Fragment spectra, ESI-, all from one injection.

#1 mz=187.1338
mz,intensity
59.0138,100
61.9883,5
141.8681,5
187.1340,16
The ion is C10H19O3-. Collision energy 27.5.

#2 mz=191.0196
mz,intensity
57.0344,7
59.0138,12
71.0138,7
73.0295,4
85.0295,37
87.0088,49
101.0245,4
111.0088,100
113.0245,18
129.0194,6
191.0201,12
Marker ions: 59.0138 acetate or sugar cross-ring ion. Level 2: Citric acid | C6H8O7 | [M-H]- | O=C(O)CC(O)(CC(=O)O)C(=O)O. Class: Organic acids and derivatives / Carboxylic acids and derivatives. Collision energy 27.5.

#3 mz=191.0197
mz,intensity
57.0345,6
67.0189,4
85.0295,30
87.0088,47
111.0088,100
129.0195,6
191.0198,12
Peaks explained: 111.0088 C5H3O3-, 87.0088 C3H3O3-. Level 2: Citric acid | C6H8O7 | [M-H]- | O=C(O)CC(O)(CC(=O)O)C(=O)O. Compound class: Carboxylic acids and derivatives. Collision energy 27.5.

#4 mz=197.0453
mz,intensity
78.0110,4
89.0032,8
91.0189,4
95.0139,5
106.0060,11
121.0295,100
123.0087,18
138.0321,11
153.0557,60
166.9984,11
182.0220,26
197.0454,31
Assigned ions: 153.0557 C8H9O3-, 121.0295 C7H5O2-, 95.0139 C5H3O2-. [M-H]- of Syringic acid (C9H10O5); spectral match. COc1cc(C(=O)O)cc(OC)c1O. Belongs to Benzenoids / Benzene and substituted derivatives. Collision energy 27.5.

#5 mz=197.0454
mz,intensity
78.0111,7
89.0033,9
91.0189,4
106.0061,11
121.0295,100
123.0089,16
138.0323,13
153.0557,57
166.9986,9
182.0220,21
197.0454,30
Main product ions: 153.0557 C8H9O3-, 121.0295 C7H5O2-. Neutral formula C9H10O5 ([M-H]-); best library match Syringic acid, SMILES COc1cc(C(=O)O)cc(OC)c1O. Class: Benzene and substituted derivatives. Collision energy 27.5.

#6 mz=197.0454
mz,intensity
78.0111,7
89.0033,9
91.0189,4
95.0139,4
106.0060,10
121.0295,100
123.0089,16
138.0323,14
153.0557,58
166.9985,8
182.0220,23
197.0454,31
Peaks explained: 153.0557 C8H9O3-, 121.0295 C7H5O2-, 95.0139 C5H3O2-. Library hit: Syringic acid; C9H10O5; [M-H]-; COc1cc(C(=O)O)cc(OC)c1O. Class: Benzenoids / Benzene and substituted derivatives. Collision energy 27.5.

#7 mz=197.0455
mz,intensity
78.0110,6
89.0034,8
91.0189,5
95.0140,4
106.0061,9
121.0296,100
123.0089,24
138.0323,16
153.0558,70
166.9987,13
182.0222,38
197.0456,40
The precursor loses CO2 (carbon dioxide) to 153.0558. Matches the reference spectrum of Syringic acid. Formula C9H10O5, ion [M-H]-, structure COc1cc(C(=O)O)cc(OC)c1O. Class: Benzenoids > Benzene and substituted derivatives. Collision energy 27.5.

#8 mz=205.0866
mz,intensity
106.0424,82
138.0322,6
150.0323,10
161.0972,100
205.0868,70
4-hydroxy-3-(3-methylbut-2-enyl)benzoic acid, C12H14O3, [M-H]-, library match (level 2). SMILES CC(C)=CCc1cc(C(=O)O)ccc1O. Class: Benzene and substituted derivatives. Collision energy 27.5.

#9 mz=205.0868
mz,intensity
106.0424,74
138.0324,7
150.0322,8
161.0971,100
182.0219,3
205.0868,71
4-hydroxy-3-(3-methylbut-2-enyl)benzoic acid, C12H14O3, [M-H]-, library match (level 2). SMILES CC(C)=CCc1cc(C(=O)O)ccc1O. Belongs to Benzenoids > Benzene and substituted derivatives. Collision energy 27.5.

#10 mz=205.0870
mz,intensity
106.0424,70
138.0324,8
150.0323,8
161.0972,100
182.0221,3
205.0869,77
4-hydroxy-3-(3-methylbut-2-enyl)benzoic acid, C12H14O3, [M-H]-, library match (level 2). SMILES CC(C)=CCc1cc(C(=O)O)ccc1O. Class: Benzene and substituted derivatives. Collision energy 27.5.

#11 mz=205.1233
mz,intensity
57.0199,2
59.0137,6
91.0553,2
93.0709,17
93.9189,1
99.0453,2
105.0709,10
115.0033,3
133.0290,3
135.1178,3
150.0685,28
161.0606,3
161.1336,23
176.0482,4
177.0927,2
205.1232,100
The ion is C13H17O2-. Collision energy 27.5.

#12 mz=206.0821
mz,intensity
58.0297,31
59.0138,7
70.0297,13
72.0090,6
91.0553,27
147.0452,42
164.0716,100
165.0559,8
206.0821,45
Main product ions: 164.0716 C9H10NO2-, 147.0452 C9H7O2-. C11H13NO3, seen as [M-H]-. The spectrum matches N-acetylphenylalanine, CC(=O)NC(Cc1ccccc1)C(=O)O (MSI level 2). Class: Carboxylic acids and derivatives. Collision energy 27.5.

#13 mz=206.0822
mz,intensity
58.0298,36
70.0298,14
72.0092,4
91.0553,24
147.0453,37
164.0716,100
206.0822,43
C11H13NO3, seen as [M-H]-. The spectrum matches N-acetylphenylalanine, CC(=O)NC(Cc1ccccc1)C(=O)O (MSI level 2). Belongs to Carboxylic acids and derivatives. Collision energy 27.5.

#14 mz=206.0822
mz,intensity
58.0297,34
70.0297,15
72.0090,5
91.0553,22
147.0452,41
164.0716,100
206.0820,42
Assigned ions: 164.0716 C9H10NO2-, 147.0452 C9H7O2-, 58.0297 C2H4NO-. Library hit: N-acetylphenylalanine; C11H13NO3; [M-H]-; CC(=O)NC(Cc1ccccc1)C(=O)O. (Organic acids and derivatives / Carboxylic acids and derivatives). Collision energy 27.5.

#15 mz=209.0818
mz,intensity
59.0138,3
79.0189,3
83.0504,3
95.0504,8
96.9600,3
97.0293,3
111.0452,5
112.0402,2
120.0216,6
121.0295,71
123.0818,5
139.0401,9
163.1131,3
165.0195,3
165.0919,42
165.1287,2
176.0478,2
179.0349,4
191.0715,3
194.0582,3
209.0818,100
Peaks explained: 165.0919 C10H13O2-, 139.0401 C7H7O3-, 121.0295 C7H5O2-, 95.0504 C6H7O-. The ion is C11H13O4-. Likely class: Organooxygen compounds. Collision energy 27.5.

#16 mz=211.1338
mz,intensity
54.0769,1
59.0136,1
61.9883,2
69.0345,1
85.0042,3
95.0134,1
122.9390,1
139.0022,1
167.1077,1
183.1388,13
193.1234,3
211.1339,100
The ion is C12H19O3-. Collision energy 27.5.

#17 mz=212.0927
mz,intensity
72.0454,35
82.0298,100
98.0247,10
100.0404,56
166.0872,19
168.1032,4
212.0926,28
Assigned ions: 100.0404 C4H6NO2-, 82.0298 C4H4NO-, 72.0454 C3H6NO-. The ion is C10H14NO4-. Collision energy 27.5.

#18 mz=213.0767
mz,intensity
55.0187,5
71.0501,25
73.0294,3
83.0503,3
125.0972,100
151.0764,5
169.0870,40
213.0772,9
Peaks explained: 169.0870 C9H13O3-, 151.0764 C9H11O2-, 125.0972 C8H13O-, 71.0501 C4H7O-, 55.0187 C3H3O-. The ion is C10H13O5-. Collision energy 27.5.

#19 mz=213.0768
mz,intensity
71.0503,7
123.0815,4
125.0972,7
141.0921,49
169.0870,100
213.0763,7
Peaks explained: 169.0870 C9H13O3-, 141.0921 C8H13O2-, 71.0503 C4H7O-. The ion is C10H13O5-. Collision energy 27.5.

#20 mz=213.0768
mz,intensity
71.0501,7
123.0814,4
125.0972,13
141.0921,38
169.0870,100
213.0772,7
Main product ions: 169.0870 C9H13O3-, 141.0921 C8H13O2-. The ion is C10H13O5-. Collision energy 27.5.

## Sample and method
Study organism: Stemona japonica
Mass spectrometer: Q Exactive
Title: Reference metabolome of Stemona japonica, several tissues, redundant spectra removed
